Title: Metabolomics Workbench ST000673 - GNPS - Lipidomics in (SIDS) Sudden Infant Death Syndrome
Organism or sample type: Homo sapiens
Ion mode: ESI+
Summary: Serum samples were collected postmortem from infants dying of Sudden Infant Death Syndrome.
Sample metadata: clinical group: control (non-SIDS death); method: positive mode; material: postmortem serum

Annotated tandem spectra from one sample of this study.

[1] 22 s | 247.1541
VERY STRONG:
229.1434 [C12H21O4+ loss of H2O]
STRONG:
171.1020 [C9H15O3+ loss of C3H8O2] / 125.0964 [C8H13O+]
MEDIUM:
247.1542 [C12H23O5+ precursor] / 97.1018 [C7H13+] / 55.0578
WEAK:
107.0866 / 114.8931 / 212.1353 / 112.8948 / 83.0880 / 186.9951 / 153.0918 / 211.1332 / 143.0682 / 125.0604 / 104.9911 / 135.0040 / 79.0558 / 81.0719 / 135.0833 / 69.0722
ID: Likely formula C12H22O5 ([M+H]+, ion C12H23O5+).
Ranked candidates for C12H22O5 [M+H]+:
9-(3-hydroxypropoxy)-9-oxononanoic acid, O=C(O)CCCCCCCC(=O)OCCCO (0.40)
9-(2-hydroxypropoxy)-9-oxononanoic acid, CC(O)COC(=O)CCCCCCCC(=O)O (0.10)
9-(2-methoxyethoxy)-9-oxononanoic acid, COCCOC(=O)CCCCCCCC(=O)O (0.03)
not listed (0.47)

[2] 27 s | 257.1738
VERY STRONG:
257.1729 [C14H25O4+ precursor]
STRONG:
171.1007 [C9H15O3+ loss of C5H10O]
MEDIUM:
125.0961 [C8H13O+] / 239.1608 / 97.1018 [C7H13+] / 69.0718 / 221.1524 [C14H21O2+ loss of 2 H2O]
WEAK:
55.0569 / 83.0871 / 153.0907 [C9H13O2+] / 159.0813 / 240.1326 / 107.0868 / 164.0785 / 135.0783 / 153.1264 [C10H17O+] / 196.9518 / 135.1150 / 189.1077 / 112.0231 / 131.0829 / 81.0719 / 67.0537 [C5H7+] / 79.0555 / 239.1209 / 119.0880 / 240.1388 / 166.9466
ID: Ion formula C14H25O4+; adduct and structure open.
Ranked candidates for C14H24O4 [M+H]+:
3,3-dimethyl-1,5-dioxacyclotetradecane-6,14-dione, CC1(C)COC(=O)CCCCCCCC(=O)OC1 (0.26)
1,7-dioxacyclohexadecane-8,16-dione, O=C1CCCCCCCC(=O)OCCCCCO1 (0.13)
not listed (0.61)

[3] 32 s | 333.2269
VERY STRONG:
315.2160 [C17H31O5+ loss of H2O]
STRONG:
229.1427 [C12H21O4+]
MEDIUM:
171.1019 [C9H15O3+] / 257.1742 [C14H25O4+ loss of C3H8O2] / 125.0960 [C8H13O+] / 333.2311
WEAK:
298.2074 / 97.1022 / 316.2195 / 211.1326 / 150.0651
ID: Ion formula C17H33O6+; adduct and structure open. Another ion of the same compound would help confirm this.

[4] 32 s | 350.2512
VERY STRONG:
315.2159 [C17H31O5+ loss of H2O + NH3]
STRONG:
229.1426
MEDIUM:
171.1011 [C9H15O3+] / 257.1738 [C14H25O4+ loss of C3H11NO2] / 333.2270 [C17H33O6+ loss of NH3] / 125.0962 [C8H13O+]
WEAK:
350.2529 [C17H36NO6+ precursor] / 97.1023 / 211.1330
ID: Likely formula C17H32O6 ([M+NH4]+, ion C17H36NO6+). Class: Fatty Acyls.

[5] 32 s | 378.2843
VERY STRONG:
343.2472 [C19H35O5+ loss of H2O + NH3] / 257.1745
STRONG:
361.2577 [C19H37O6+ loss of NH3] / 171.1016 [C9H15O3+]
MEDIUM:
125.0964 [C8H13O+] / 239.1635 / 378.2844 [C19H40NO6+ precursor]
WEAK:
221.1536 / 97.1025 / 69.0726
ID: Likely formula C19H36O6 ([M+NH4]+, ion C19H40NO6+).
Ranked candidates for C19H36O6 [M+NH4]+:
CC(C)(CO)COC(=O)CCCCCCCC(=O)OCC(C)(C)CO (in silico) (0.19)
bis(5-hydroxypentyl) nonanedioate, O=C(CCCCCCCC(=O)OCCCCCO)OCCCCCO (0.04)
not listed (0.77)

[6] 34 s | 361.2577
VERY STRONG:
343.2476 [C19H35O5+ loss of H2O] / 257.1745 [C14H25O4+]
STRONG:
171.1014 [C9H15O3+] / 361.2585 [C19H37O6+ precursor]
MEDIUM:
125.0960 [C8H13O+] / 239.1640 / 97.1019 [C7H13+]
WEAK:
221.1529 / 69.0716
ID: Likely formula C19H36O6 ([M+H]+, ion C19H37O6+).
Ranked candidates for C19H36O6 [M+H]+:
bis(5-hydroxypentyl) nonanedioate, O=C(CCCCCCCC(=O)OCCCCCO)OCCCCCO (0.18)
not listed (0.82)

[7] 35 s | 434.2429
VERY STRONG:
417.2160 [C26H29N2O3+ loss of NH3]
STRONG:
119.0857 [C9H11+] / 434.2419 [C26H32N3O3+ precursor] / 120.0891 / 135.0802 [C9H11O+]
MEDIUM:
136.0841 / 283.1423 [C17H19N2O2+] / 121.0925 / 282.1411 / 137.0865 / 416.2139
WEAK:
107.0864 / 399.2068 / 281.1367 / 108.0897
ID: Level 4: C26H31N3O3 | [M+H]+.

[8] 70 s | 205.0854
VERY STRONG:
149.0225 [C8H5O3+ loss of C4H8]
STRONG:
93.0753 / 186.9997
MEDIUM:
187.1184 / 170.0977 / 91.0568 / 57.0699 [C4H9+] / 133.0612 / 169.9692 / 121.0302
WEAK:
170.0900 / 129.0742 / 118.0936
ID: Ion formula C12H13O3+; adduct and structure open.
Ranked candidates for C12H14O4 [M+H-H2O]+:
Diethyl phthalate, CCOC(=O)c1ccccc1C(=O)OCC (0.12)
Monobutyl phthalate, CCCCOC(=O)c1ccccc1C(=O)O (0.06)
not listed (0.82)

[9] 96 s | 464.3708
VERY STRONG:
223.1681 [C14H23O2+] / 447.3443 [C28H47O4+ loss of NH3] / 464.3724 [C28H50NO4+ precursor]
STRONG:
411.3254 [C28H43O2+ loss of 2 H2O + NH3] / 205.1568 / 163.1473 [C12H19+] / 429.3430 / 187.1488 [C14H19+]
MEDIUM:
429.3257 / 167.1051 / 149.0957 [C10H13O+] / 401.3406 [C27H45O2+ loss of CH5NO2] / 135.0791 / 393.3141 [C28H41O+ loss of H9NO3] / 153.0900 [C9H13O2+] / 447.1949 / 383.3284
WEAK:
249.1854 / 121.1031 / 387.3278 / 161.1314 / 319.2633 / 263.2009 / 235.1684 / 131.0839 / 446.2995 / 289.2118 / 355.2615
ID: Ion formula C28H50NO4+; adduct and structure open.

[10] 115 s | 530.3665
VERY STRONG:
513.3397 [C28H49O8+ loss of NH3]
STRONG:
530.3661 [C28H52NO8+ precursor]
MEDIUM:
427.2678 [C23H39O7+] / 257.1746 [C14H25O4+] / 171.1015 [C9H15O3+]
WEAK:
239.1640 / 409.2574 / 221.1534
ID: Likely formula C28H48O8 ([M+NH4]+, ion C28H52NO8+).
Ranked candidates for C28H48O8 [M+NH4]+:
CC1(C)COC(=O)CCCCCCCC(=O)OCC(C)(C)COC(=O)CCCCCCCC(=O)OC1 (in silico) (0.14)
not listed (0.86)

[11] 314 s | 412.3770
VERY STRONG:
412.3775 [C25H50NO3+ precursor]
STRONG:
297.2770 [C19H37O2+]
MEDIUM:
395.3938 / 156.1380 [C9H18NO+] / 100.1133 / 377.3879
WEAK:
325.2790 / 88.1110 [C5H14N+] / 174.1476 / 83.0905 / 146.1114 / 59.0625 / 359.3734 / 151.0757 [C9H11O2+] / 151.1487 [C11H19+] / 313.1301 / 71.0895 / 109.1043 / 88.1228 / 163.1451
ID: Ion formula C25H50NO3+; adduct and structure open.

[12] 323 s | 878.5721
VERY STRONG:
601.5164 [C39H69O4+]
STRONG:
878.5729 [C45H85NO13P+ precursor] / 861.5425
ID: Likely formula C45H81O13P ([M+NH4]+, ion C45H85NO13P+).

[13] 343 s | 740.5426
VERY STRONG:
740.5385 [C38H79NO10P+ precursor]
STRONG:
551.5009 [C35H67O4+]
MEDIUM:
88.1140
WEAK:
681.4934 / 723.5192 [C38H76O10P+ loss of NH3] / 723.4734 / 599.4963 / 681.4203 / 653.4492 / 74.0981 / 711.5436
ID: Best ion formula, uncertain: C38H79NO10P+.

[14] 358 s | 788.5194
VERY STRONG:
788.5311 [C45H75NO8P+ precursor] / 603.5312 [C39H71O4+]
STRONG:
647.5004
MEDIUM:
184.0725 [C5H15NO4P+]
WEAK:
361.2752 / 730.5352 / 728.5512 / 350.2660
ID: Ion formula C45H75NO8P+; adduct and structure open. Class: Glycerophospholipids.

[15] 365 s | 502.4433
VERY STRONG:
467.4083 [C29H55O4+ loss of H2O + NH3]
STRONG:
313.2726 [C19H37O3+] / 229.1790 [C13H25O3+] / 502.4449 [C29H60NO5+ precursor] / 285.2417 [C17H33O3+] / 257.2104 [C15H29O3+]
MEDIUM:
485.4185 [C29H57O5+ loss of NH3]
WEAK:
155.1422
ID: Fragments are those of a diacylglycerol. Mass fits DG 26:0, C29H56O5, as [M+NH4]+.

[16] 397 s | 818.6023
VERY STRONG:
818.5949
STRONG:
184.0733 [C5H15NO4P+]
MEDIUM:
760.5734 [C46H81O6P+•] / 731.6039 / 806.5593
WEAK:
784.5828 / 785.5900 / 677.5527 [C45H73O4+] / 810.5882 / 759.4941 / 759.5805 / 809.5810 / 635.5007 / 811.5917 / 808.5840 / 185.0761 / 807.5682 / 633.5630 / 623.5070 / 647.4966 / 747.5024 / 759.5454 / 186.0796
ID: Level 3: PC O-40:7 | C48H84NO7P | [M+H]+.

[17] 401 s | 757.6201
VERY STRONG:
757.6175 [C43H86N2O6P+ precursor]
STRONG:
184.0727 [C5H15NO4P+]
WEAK:
739.6104 / 616.5220
ID: Lipid: SM 38:2;O2 (C43H85N2O6P, [M+H]+).

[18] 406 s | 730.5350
VERY STRONG:
730.5391 [C40H77NO8P+ precursor] / 589.5172 [C38H69O4+]
STRONG:
712.5961
MEDIUM:
184.0731 [C5H15NO4P+]
WEAK:
550.5526 [C36H72NO2+] / 265.2717 / 264.2662 / 185.0756
ID: Ion formula C40H77NO8P+; adduct and structure open.

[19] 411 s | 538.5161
VERY STRONG:
520.5094 [C34H66NO2+ loss of H2O] / 264.2684 [C18H34N+]
STRONG:
236.2358 / 538.5185 [C34H68NO3+ precursor]
MEDIUM:
502.4963 [C34H64NO+ loss of 2 H2O] / 282.2792 [C18H36NO+] / 254.2465 [C16H32NO+]
WEAK:
252.2695 / 224.2350 / 490.5059
ID: Level 3: Cer 34:1;O2 | C34H67NO3 | [M+H]+.

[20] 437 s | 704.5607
VERY STRONG:
704.5614 [C39H79NO7P+ precursor] / 563.5389 [C37H71O3+]
MEDIUM:
184.0742
ID: Ion formula C39H79NO7P+; adduct and structure open.

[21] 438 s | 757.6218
VERY STRONG:
757.6147 [C43H86N2O6P+ precursor]
STRONG:
184.0723 [C5H15NO4P+]
MEDIUM:
739.6201 / 577.5704 [C42H73+]
WEAK:
264.2695 [C18H34N+] / 576.5736 [C38H74NO2+] / 559.5651 / 265.2665 / 395.3007 / 614.5358
ID: SM 38:2;O2, C43H85N2O6P, [M+H]+; sphingomyelin by its class-specific fragments.

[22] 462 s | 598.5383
VERY STRONG:
563.4998
STRONG:
598.5394 [C36H72NO5+ precursor] / 339.2876 [C21H39O3+] / 299.2593 [C18H35O3+] / 325.2715 / 313.2730 [C19H37O3+]
MEDIUM:
581.5108 [C36H69O5+ loss of NH3]
WEAK:
327.2916 / 311.2532
ID: [M+NH4]+ of DG 33:1, C36H68O5 (rule-based lipid annotation). Sum composition; the individual chains are not resolved.
